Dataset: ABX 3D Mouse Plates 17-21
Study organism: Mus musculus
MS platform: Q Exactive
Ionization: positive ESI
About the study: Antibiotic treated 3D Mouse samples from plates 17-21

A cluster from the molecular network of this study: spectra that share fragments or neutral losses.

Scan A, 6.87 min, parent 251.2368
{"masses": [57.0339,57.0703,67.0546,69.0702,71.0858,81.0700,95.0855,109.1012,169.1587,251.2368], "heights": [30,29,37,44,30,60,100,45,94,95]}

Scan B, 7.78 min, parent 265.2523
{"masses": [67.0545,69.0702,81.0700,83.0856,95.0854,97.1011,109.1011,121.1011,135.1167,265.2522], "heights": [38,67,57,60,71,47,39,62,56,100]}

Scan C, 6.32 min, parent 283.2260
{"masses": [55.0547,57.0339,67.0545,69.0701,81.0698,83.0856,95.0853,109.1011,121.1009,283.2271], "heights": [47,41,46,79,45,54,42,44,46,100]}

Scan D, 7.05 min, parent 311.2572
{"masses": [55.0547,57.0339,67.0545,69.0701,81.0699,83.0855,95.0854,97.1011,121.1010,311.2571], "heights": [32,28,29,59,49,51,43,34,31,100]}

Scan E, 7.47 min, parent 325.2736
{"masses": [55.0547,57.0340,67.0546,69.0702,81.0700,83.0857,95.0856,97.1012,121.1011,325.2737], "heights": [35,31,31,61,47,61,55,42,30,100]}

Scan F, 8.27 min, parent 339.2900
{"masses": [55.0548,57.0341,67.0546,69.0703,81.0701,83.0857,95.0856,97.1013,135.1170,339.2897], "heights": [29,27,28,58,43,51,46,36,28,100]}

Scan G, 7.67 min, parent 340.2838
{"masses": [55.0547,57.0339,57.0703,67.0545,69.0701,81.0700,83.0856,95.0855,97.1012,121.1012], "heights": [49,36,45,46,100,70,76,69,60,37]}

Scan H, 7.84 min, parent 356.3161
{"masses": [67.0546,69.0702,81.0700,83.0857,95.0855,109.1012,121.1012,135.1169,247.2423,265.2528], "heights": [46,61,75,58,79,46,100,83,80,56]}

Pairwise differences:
F - D: 28.0328 (+C2H4)
G - F: 0.9938 (+N -CH)
F - B: 74.0377 (+C3H6O2)
F - C: 56.0640 (+C4H8)
F - E: 14.0164 (+CH2)
H - F: 17.0261 (+H3N)
F - A: 88.0532 (+C4H8O2)

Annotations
F: Likely formula C21H40O4 ([M+H-H2O]+, ion C21H39O3+).
D: The ion is C19H35O3+.
G: Ion formula probably C20H38NO3+.
B: The ion is C18H33O+. Estimated probability 1.00.
C: The ion is C17H31O3+. Estimated probability 1.00.
E: Likely formula C20H38O4 ([M+H-H2O]+, ion C20H37O3+).
H: The ion is C21H42NO3+.
A: The ion is C17H31O+.
